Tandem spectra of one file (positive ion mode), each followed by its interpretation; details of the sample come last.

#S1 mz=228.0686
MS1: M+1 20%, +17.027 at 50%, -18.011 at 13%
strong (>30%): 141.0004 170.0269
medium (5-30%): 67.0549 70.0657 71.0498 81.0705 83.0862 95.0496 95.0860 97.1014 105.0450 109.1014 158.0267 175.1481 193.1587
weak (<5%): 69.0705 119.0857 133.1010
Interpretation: C10H14NO3S+; most likely C10H13NO3S as [M+H]+. No structure assigned. Class: Benzene and substituted derivatives. Confidence 0.93. Retention time: 19.1 min. Energy setting: 35.
Peak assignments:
m/z 170.0269 C7H8NO2S+ loss of C3H6O
m/z 158.0267 C6H8NO2S+ loss of C4H6O
m/z 141.0004 C6H5O2S+ loss of C4H9NO
m/z 133.1010 C10H13+ loss of HNO3S
m/z 119.0857 C9H11+ loss of CH3NO3S
m/z 109.1014 C8H13+ loss of C2HNO3S
m/z 97.1014 C7H13+ loss of C3HNO3S
m/z 95.0860 C7H11+ loss of C3H3NO3S
m/z 95.0496 C6H7O+ loss of C4H7NO2S
m/z 83.0862 C6H11+ loss of C4H3NO3S
m/z 81.0705 C6H9+ loss of C4H5NO3S
m/z 71.0498 C4H7O+ loss of C6H7NO2S
m/z 70.0657 C4H8N+ loss of C6H6O3S
m/z 69.0705 C5H9+ loss of C5H5NO3S
m/z 67.0549 C5H7+ loss of C5H7NO3S
Ranked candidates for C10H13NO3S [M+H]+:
N-(3-oxobutyl)benzenesulfonamide, CC(=O)CCNS(=O)(=O)c1ccccc1: 16%
none of these: 84%

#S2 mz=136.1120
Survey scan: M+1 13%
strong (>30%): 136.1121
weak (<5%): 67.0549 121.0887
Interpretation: Ion formula C9H14N+; adduct and structure open. Confidence 1.00. Retention time: 13.4 min. Energy setting: 35.
Peak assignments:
m/z 136.1121 precursor
m/z 121.0887 C8H11N+•
m/z 67.0549 C5H7+ loss of C4H7N

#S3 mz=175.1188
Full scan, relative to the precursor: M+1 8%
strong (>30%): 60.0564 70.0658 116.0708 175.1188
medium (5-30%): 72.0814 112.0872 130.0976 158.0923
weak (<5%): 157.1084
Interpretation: Putatively Arginine (C6H14N4O2, [M+H]+): N=C(N)NCCCC(N)C(=O)O. Class: Carboxylic acids and derivatives. Retention time: 19.5 min. Energy setting: 35.
Peak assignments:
m/z 175.1188 precursor
m/z 158.0923 C6H12N3O2+ loss of NH3
m/z 157.1084 C6H13N4O+ loss of H2O
m/z 130.0976 C5H12N3O+ loss of CH3NO
m/z 116.0708 C5H10NO2+ loss of CH5N3
m/z 112.0872 C5H10N3+ loss of CH5NO2
m/z 72.0814 C4H10N+ loss of C2H5N3O2
m/z 70.0658 C4H8N+ loss of C2H7N3O2

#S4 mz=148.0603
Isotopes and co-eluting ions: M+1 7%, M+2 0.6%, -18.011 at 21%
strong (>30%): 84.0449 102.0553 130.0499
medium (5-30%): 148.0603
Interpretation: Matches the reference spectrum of glutamic acid. Formula C5H9NO4, ion [M+H]+, structure NC(CCC(=O)O)C(=O)O. (Carboxylic acids and derivatives). Retention time: 12.2 min. Energy setting: 35.
Peak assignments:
m/z 148.0603 precursor
m/z 130.0499 C5H8NO3+ loss of H2O
m/z 102.0553 C4H8NO2+ loss of CH2O2
m/z 84.0449 C4H6NO+ loss of CH2O2 + H2O

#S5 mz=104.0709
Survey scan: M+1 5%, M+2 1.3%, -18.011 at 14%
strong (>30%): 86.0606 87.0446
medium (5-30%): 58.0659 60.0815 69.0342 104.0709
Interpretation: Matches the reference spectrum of gamma-Aminobutyric acid. Formula C4H9NO2, ion [M+H]+, structure NCCCC(=O)O. Class: Organic acids and derivatives / Carboxylic acids and derivatives. Retention time: 12.1 min. Energy setting: 35.
Peak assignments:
m/z 104.0709 precursor
m/z 87.0446 C4H7O2+ loss of NH3
m/z 86.0606 C4H8NO+ loss of H2O
m/z 69.0342 C4H5O+ loss of H2O + NH3
m/z 60.0815 C3H10N+ loss of CO2

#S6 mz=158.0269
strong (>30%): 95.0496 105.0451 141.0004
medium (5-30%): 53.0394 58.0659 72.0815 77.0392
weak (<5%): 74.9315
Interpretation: Ion formula C6H8NO2S+; adduct and structure open. Class: Benzene and substituted derivatives. Confidence 1.00. Retention time: 9.6 min. Energy setting: 35.
Peak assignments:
m/z 141.0004 C6H5O2S+ loss of NH3
m/z 95.0496 C6H7O+ loss of HNOS
m/z 77.0392 C6H5+ loss of H3NO2S
m/z 58.0659 C3H8N+ loss of C3O2S
m/z 53.0394 C4H5+ loss of C2H3NO2S

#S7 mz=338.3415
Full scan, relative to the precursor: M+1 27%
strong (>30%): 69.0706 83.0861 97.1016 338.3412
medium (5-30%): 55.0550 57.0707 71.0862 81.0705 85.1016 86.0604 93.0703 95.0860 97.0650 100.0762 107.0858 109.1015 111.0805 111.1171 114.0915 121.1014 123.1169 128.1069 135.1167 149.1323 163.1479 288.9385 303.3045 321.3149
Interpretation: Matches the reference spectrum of FA 22:1 amide: C22H43NO, ion [M+H]+. Retention time: 12.5 min. Energy setting: 35.
Peak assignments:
m/z 338.3412 precursor
m/z 321.3149 C22H41O+ loss of NH3
m/z 303.3045 C22H39+ loss of H2O + NH3
m/z 163.1479 C12H19+ loss of C10H25NO
m/z 149.1323 C11H17+ loss of C11H27NO
m/z 135.1167 C10H15+
m/z 128.1069 C7H14NO+
m/z 123.1169 C9H15+
m/z 121.1014 C9H13+
m/z 114.0915 C6H12NO+
m/z 111.1171 C8H15+
m/z 111.0805 C7H11O+
m/z 109.1015 C8H13+
m/z 107.0858 C8H11+
m/z 100.0762 C5H10NO+
m/z 97.1016 C7H13+
m/z 97.0650 C6H9O+
m/z 95.0860 C7H11+
m/z 93.0703 C7H9+
m/z 86.0604 C4H8NO+
m/z 85.1016 C6H13+
m/z 83.0861 C6H11+
m/z 81.0705 C6H9+
m/z 71.0862 C5H11+
m/z 69.0706 C5H9+
m/z 57.0707 C4H9+
m/z 55.0550 C4H7+

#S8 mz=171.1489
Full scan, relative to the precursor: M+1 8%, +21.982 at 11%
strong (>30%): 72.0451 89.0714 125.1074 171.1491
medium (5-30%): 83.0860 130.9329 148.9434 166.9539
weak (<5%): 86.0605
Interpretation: C9H19N2O+; most likely C9H18N2O as [M+H]+. No structure assigned. Confidence 0.79. Retention time: 20.2 min. Energy setting: 35.
Peak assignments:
m/z 171.1491 precursor
m/z 125.1074 C7H13N2+ loss of C2H6O
m/z 89.0714 C3H9N2O+ loss of C6H10
m/z 86.0605 C4H8NO+ loss of C5H11N
m/z 83.0860 C6H11+ loss of C3H8N2O
m/z 72.0451 C3H6NO+ loss of C6H13N

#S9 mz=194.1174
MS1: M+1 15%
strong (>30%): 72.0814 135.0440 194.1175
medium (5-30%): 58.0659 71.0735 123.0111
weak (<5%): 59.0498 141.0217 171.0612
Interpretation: Ion formula C11H16NO2+; adduct and structure open. Confidence 1.00. Retention time: 17.8 min. Energy setting: 35.
Peak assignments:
m/z 194.1175 precursor
m/z 135.0440 C8H7O2+ loss of C3H9N
m/z 72.0814 C4H10N+ loss of C7H6O2
m/z 59.0498 C3H7O+ loss of C8H9NO
m/z 58.0659 C3H8N+ loss of C8H8O2
Ranked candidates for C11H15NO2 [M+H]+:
3,4-Methylenedioxy-N-methylamphetamine (MDMA), CNC(C)Cc1ccc2c(c1)OCO2: 12%
1,3-Benzodioxolylbutanamine, CCC(N)Cc1ccc2c(c1)OCO2: 6%
3,4-Methylenedioxyphentermine, CC(C)(N)Cc1ccc2c(c1)OCO2: 5%
none of these: 77%

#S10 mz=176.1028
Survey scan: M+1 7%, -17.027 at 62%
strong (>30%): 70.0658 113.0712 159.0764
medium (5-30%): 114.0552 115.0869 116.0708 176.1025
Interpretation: Putatively Citrulline (C6H13N3O3, [M+H]+): NC(=O)NCCCC(N)C(=O)O. Class: Carboxylic acids and derivatives. Retention time: 12.3 min. Energy setting: 35.
Peak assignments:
m/z 176.1025 precursor
m/z 159.0764 C6H11N2O3+ loss of NH3
m/z 116.0708 C5H10NO2+ loss of CH4N2O
m/z 115.0869 C5H11N2O+ loss of CH3NO2
m/z 114.0552 C5H8NO2+ loss of CH6N2O
m/z 113.0712 C5H9N2O+ loss of CH5NO2
m/z 70.0658 C4H8N+ loss of C2H6N2O3

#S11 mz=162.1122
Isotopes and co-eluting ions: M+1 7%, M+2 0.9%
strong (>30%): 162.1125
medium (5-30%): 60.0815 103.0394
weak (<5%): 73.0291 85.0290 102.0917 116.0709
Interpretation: Ion formula C7H16NO3+; adduct and structure open. Confidence 1.00. Retention time: 10.2 min. Energy setting: 35.
Peak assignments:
m/z 162.1125 precursor
m/z 116.0709 C5H10NO2+ loss of C2H6O
m/z 103.0394 C4H7O3+ loss of C3H9N
m/z 102.0917 C5H12NO+ loss of C2H4O2
m/z 85.0290 C4H5O2+ loss of C3H11NO
m/z 73.0291 C3H5O2+ loss of C4H11NO
m/z 60.0815 C3H10N+ loss of C4H6O3

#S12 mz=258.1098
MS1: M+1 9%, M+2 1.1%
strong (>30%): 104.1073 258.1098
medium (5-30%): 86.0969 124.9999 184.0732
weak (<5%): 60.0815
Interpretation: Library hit: Glycero-3-phosphocholine; C8H21NO6P; [M]+; C[N+](C)(C)CCOP(=O)(O)OCC(O)CO. Retention time: 11.4 min. Energy setting: 35.
Peak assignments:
m/z 258.1098 precursor
m/z 184.0732 C5H15NO4P+ loss of C3H6O2
m/z 124.9999 C2H6O4P+ loss of C6H15NO2
m/z 104.1073 C5H14NO+ loss of C3H7O5P
m/z 86.0969 C5H12N+ loss of C3H9O6P
m/z 60.0815 C3H10N+ loss of C5H11O6P

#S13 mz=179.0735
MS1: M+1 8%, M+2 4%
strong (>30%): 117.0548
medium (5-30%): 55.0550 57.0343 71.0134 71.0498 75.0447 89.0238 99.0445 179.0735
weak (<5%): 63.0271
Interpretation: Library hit: C[S+](C)CCC(O)CC(=O)[O-]; C7H14O3S; [M+H]+. Retention time: 11.3 min. Energy setting: 35.
Peak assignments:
m/z 179.0735 precursor
m/z 117.0548 C5H9O3+ loss of C2H6S
m/z 99.0445 C5H7O2+ loss of C2H8OS
m/z 89.0238 C3H5O3+ loss of C4H10S
m/z 75.0447 C3H7O2+ loss of C4H8OS
m/z 71.0498 C4H7O+ loss of C3H8O2S
m/z 71.0134 C3H3O2+ loss of C4H12OS
m/z 63.0271 C2H7S+ loss of C5H8O3
m/z 57.0343 C3H5O+ loss of C4H10O2S
m/z 55.0550 C4H7+ loss of C3H8O3S

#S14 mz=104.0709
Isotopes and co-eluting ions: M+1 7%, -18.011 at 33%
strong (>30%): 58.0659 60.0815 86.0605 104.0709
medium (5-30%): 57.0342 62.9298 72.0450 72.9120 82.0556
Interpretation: C4H10NO2+; most likely C4H9NO2 as [M+H]+. No structure assigned. Class: Carboxylic acids and derivatives. Confidence 0.98. Retention time: 16.1 min. Energy setting: 35.
Peak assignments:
m/z 104.0709 precursor
m/z 86.0605 C4H8NO+ loss of H2O
m/z 72.0450 C3H6NO+ loss of CH4O
m/z 60.0815 C3H10N+ loss of CO2
m/z 58.0659 C3H8N+ loss of CH2O2
m/z 57.0342 C3H5O+ loss of CH5NO
Ranked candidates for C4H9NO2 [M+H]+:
3-aminoisobutanoic acid, CC(CN)C(=O)O: 46%
none of these: 54%

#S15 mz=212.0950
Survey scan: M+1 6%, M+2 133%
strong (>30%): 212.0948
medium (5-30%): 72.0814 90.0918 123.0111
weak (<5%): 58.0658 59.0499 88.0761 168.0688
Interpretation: Ion formula C7H18NO4S+; adduct and structure open. Class: Organic sulfonic acids and derivatives. Confidence 1.00. Retention time: 9.7 min. Energy setting: 35.
Peak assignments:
m/z 212.0948 precursor
m/z 168.0688 C5H14NO3S+ loss of C2H4O
m/z 123.0111 C3H7O3S+ loss of C4H11NO
m/z 90.0918 C4H12NO+ loss of C3H6O3S
m/z 88.0761 C4H10NO+ loss of C3H8O3S
m/z 72.0814 C4H10N+ loss of C3H8O4S
m/z 59.0499 C3H7O+ loss of C4H11NO3S
m/z 58.0658 C3H8N+ loss of C4H10O4S

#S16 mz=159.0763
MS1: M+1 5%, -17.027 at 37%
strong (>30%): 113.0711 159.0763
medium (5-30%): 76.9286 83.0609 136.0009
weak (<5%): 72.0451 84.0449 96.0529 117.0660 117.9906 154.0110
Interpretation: Tentative: 5-hydroxyectoine (C6H10N2O3, [M+H]+), CC1=NC(C(=O)O)C(O)CN1, or a close isomer. Retention time: 11.4 min. Energy setting: 35.
Peak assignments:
m/z 159.0763 precursor
m/z 117.0660 C4H9N2O2+ loss of C2H2O
m/z 113.0711 C5H9N2O+ loss of CH2O2
m/z 84.0449 C4H6NO+ loss of C2H5NO2
m/z 83.0609 C4H7N2+ loss of C2H4O3
m/z 72.0451 C3H6NO+ loss of C3H5NO2

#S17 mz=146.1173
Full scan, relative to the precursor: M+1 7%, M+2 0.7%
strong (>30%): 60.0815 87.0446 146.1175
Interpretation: Ion formula C7H16NO2+; adduct and structure open. Confidence 1.00. Retention time: 10.3 min. Energy setting: 35.
Peak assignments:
m/z 146.1175 precursor
m/z 87.0446 C4H7O2+ loss of C3H9N
m/z 60.0815 C3H10N+ loss of C4H6O2
Ranked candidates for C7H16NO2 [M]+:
Deoxycarnitine, C[N+](C)(C)CCCC(=O)O: 41%
Acetylcholine, CC(=O)OCC[N+](C)(C)C: 32%
none of these: 27%

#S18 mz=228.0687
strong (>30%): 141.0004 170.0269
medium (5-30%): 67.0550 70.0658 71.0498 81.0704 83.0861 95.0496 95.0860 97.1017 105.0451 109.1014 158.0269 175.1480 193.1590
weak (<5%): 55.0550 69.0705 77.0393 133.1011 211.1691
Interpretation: C10H14NO3S+; most likely C10H13NO3S as [M+H]+. No structure assigned. Class: Benzene and substituted derivatives. Confidence 0.93. Retention time: 20.4 min. Energy setting: 35.
Peak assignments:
m/z 170.0269 C7H8NO2S+ loss of C3H6O
m/z 158.0269 C6H8NO2S+ loss of C4H6O
m/z 141.0004 C6H5O2S+ loss of C4H9NO
m/z 133.1011 C10H13+ loss of HNO3S
m/z 109.1014 C8H13+ loss of C2HNO3S
m/z 97.1017 C7H13+ loss of C3HNO3S
m/z 95.0860 C7H11+ loss of C3H3NO3S
m/z 95.0496 C6H7O+ loss of C4H7NO2S
m/z 83.0861 C6H11+ loss of C4H3NO3S
m/z 81.0704 C6H9+ loss of C4H5NO3S
m/z 77.0393 C6H5+ loss of C4H9NO3S
m/z 71.0498 C4H7O+ loss of C6H7NO2S
m/z 70.0658 C4H8N+ loss of C6H6O3S
m/z 69.0705 C5H9+ loss of C5H5NO3S
m/z 67.0550 C5H7+ loss of C5H7NO3S
m/z 55.0550 C4H7+ loss of C6H7NO3S
Ranked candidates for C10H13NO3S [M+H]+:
N-(3-oxobutyl)benzenesulfonamide, CC(=O)CCNS(=O)(=O)c1ccccc1: 16%
none of these: 84%

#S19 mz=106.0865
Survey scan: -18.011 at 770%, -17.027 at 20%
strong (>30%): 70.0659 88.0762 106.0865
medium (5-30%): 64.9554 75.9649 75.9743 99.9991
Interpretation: C4H11NO2, seen as [M+H]+; assigned to Diethanolamine, OCCNCCO. Class: Organonitrogen compounds. Confidence 0.95. Retention time: 14.9 min. Energy setting: 35.
Peak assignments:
m/z 106.0865 precursor
m/z 88.0762 C4H10NO+ loss of H2O
m/z 70.0659 C4H8N+ loss of 2 H2O
Ranked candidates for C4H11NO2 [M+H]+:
Diethanolamine, OCCNCCO: 95%
none of these: 5%

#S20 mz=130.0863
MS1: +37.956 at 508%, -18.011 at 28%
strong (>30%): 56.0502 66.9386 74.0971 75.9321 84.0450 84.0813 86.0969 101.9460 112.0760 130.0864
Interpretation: Ion formula C6H12NO2+; adduct and structure open. Confidence 1.00. Retention time: 15.4 min. Energy setting: 35.
Peak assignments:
m/z 130.0864 precursor
m/z 112.0760 C6H10NO+ loss of H2O
m/z 86.0969 C5H12N+ loss of CO2
m/z 84.0813 C5H10N+ loss of CH2O2
m/z 84.0450 C4H6NO+ loss of C2H6O
m/z 74.0971 C4H12N+ loss of C2O2
m/z 56.0502 C3H6N+ loss of C3H6O2

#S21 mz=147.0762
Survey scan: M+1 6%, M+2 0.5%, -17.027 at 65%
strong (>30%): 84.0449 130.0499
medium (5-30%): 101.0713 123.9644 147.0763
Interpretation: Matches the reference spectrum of Glutamine. Formula C5H10N2O3, ion [M+H]+, structure NC(=O)CCC(N)C(=O)O. Retention time: 11.6 min. Energy setting: 35.
Peak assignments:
m/z 147.0763 precursor
m/z 130.0499 C5H8NO3+ loss of NH3
m/z 101.0713 C4H9N2O+ loss of CH2O2
m/z 84.0449 C4H6NO+ loss of CH5NO2

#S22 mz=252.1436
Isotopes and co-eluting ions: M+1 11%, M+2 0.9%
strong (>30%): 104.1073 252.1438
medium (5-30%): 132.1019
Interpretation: Tentative composition C10H22NO6+. Confidence 0.80. Retention time: 11.1 min. Energy setting: 35.
Peak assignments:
m/z 252.1438 precursor
m/z 132.1019 C6H14NO2+ loss of C4H8O4
m/z 104.1073 C5H14NO+ loss of C5H8O5

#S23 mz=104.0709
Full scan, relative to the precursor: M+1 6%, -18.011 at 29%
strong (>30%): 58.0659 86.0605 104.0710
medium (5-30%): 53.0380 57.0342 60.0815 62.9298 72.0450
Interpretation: C4H10NO2+; most likely C4H9NO2 as [M+H]+. No structure assigned. Class: Carboxylic acids and derivatives. Confidence 0.98. Retention time: 17.4 min. Energy setting: 35.
Peak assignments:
m/z 104.0710 precursor
m/z 86.0605 C4H8NO+ loss of H2O
m/z 72.0450 C3H6NO+ loss of CH4O
m/z 60.0815 C3H10N+ loss of CO2
m/z 58.0659 C3H8N+ loss of CH2O2
m/z 57.0342 C3H5O+ loss of CH5NO
Ranked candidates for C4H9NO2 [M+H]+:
3-aminoisobutanoic acid, CC(CN)C(=O)O: 46%
none of these: 54%

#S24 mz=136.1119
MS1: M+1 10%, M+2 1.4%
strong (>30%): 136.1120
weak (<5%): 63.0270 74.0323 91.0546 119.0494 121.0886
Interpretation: Ion formula C9H14N+; adduct and structure open. Confidence 1.00. Retention time: 9.8 min. Energy setting: 35.
Peak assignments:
m/z 136.1120 precursor
m/z 121.0886 C8H11N+•
m/z 91.0546 C7H7+ loss of C2H7N

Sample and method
Instrument: Q Exactive
Study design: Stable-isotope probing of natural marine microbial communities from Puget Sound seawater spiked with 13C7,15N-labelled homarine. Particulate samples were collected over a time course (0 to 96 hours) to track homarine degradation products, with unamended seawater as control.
Run details: method: HILIC positive mode DDA; run type: pooled QC; chromatography: HILIC; SeQuant ZIC- pHILIC (150 x 2.1mm,5um); material: Marine particulate matter
Study: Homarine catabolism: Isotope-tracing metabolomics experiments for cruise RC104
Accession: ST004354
